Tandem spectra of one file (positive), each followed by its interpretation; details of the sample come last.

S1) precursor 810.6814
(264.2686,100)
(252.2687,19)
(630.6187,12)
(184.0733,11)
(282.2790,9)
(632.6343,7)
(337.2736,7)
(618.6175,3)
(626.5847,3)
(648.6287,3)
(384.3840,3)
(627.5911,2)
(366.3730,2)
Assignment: HexCer 18:1;O2/24:1, C48H91NO8, [M+H]+; hexosylceramide by its class-specific fragments. Retention time: 24.2 min.

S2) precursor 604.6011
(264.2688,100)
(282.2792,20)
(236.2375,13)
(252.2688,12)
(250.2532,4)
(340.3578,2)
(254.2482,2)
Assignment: The ion is C40H78NO2+. Confidence 1.00. Retention time: 24.5 min.

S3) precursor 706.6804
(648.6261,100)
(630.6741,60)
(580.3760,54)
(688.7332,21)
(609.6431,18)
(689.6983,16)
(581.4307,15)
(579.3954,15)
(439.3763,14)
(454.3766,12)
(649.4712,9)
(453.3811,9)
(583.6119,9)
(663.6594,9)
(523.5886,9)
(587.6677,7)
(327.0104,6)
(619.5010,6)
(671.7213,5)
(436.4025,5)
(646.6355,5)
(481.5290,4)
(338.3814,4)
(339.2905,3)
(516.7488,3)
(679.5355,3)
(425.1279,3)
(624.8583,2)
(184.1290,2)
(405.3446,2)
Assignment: Unassigned. Retention time: 24.6 min.

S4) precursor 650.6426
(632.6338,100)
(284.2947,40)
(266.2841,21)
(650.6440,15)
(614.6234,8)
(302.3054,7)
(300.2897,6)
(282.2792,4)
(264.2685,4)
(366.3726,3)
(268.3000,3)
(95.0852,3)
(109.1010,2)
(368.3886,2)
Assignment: The ion is C42H84NO3+. Class: Sphingolipids. Confidence 1.00. Retention time: 24.8 min.

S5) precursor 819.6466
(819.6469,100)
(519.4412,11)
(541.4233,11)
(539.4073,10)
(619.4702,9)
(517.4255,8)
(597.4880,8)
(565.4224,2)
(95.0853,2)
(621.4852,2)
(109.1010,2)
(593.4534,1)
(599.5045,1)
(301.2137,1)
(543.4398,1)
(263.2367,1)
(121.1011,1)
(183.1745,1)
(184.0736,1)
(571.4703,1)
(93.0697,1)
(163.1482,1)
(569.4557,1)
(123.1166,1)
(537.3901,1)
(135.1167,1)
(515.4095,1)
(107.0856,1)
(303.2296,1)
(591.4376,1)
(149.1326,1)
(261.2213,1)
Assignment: Ion C51H88NaO6+, likely [M+Na]+ of C51H88O6; structure open. Class: Glycerolipids. Confidence 0.92. Retention time: 25.7 min.

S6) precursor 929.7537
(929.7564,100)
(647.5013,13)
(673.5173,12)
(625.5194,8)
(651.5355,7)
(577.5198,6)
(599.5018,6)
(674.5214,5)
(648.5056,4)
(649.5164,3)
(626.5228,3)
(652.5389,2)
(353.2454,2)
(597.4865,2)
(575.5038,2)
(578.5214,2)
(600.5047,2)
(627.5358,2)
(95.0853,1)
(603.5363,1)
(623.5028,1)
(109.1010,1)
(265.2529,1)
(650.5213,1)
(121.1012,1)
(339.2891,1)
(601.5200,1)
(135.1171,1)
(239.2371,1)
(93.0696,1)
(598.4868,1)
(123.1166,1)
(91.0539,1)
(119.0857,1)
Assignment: Ion C59H102NaO6+, likely [M+Na]+ of C59H102O6; structure open. Class: Glycerolipids. Confidence 0.96. Retention time: 27.5 min.

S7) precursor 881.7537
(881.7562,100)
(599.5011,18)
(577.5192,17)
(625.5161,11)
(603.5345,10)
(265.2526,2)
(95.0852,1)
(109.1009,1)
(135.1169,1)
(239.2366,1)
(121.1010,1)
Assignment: Ion C55H102NaO6+, likely [M+Na]+ of C55H102O6; structure open. Class: Glycerolipids. Confidence 0.98. Retention time: 28.1 min.

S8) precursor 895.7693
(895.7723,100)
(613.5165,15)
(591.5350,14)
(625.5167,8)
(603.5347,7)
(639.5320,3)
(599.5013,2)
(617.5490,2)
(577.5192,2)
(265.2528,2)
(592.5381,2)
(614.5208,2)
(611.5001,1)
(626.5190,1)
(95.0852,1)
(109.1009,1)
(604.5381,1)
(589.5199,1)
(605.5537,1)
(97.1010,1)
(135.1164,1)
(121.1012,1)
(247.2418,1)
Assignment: Ion C56H104NaO6+, likely [M+Na]+ of C56H104O6; structure open. Class: Glycerolipids. Confidence 0.98. Retention time: 28.4 min.

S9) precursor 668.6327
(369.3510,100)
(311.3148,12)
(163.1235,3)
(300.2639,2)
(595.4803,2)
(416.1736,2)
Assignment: [M+NH4]+ of CE 18:1, C45H78O2 (rule-based lipid annotation). Retention time: 29.2 min.

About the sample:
Organism: Homo sapiens
Acquired on: LTQ Velos ETD
Study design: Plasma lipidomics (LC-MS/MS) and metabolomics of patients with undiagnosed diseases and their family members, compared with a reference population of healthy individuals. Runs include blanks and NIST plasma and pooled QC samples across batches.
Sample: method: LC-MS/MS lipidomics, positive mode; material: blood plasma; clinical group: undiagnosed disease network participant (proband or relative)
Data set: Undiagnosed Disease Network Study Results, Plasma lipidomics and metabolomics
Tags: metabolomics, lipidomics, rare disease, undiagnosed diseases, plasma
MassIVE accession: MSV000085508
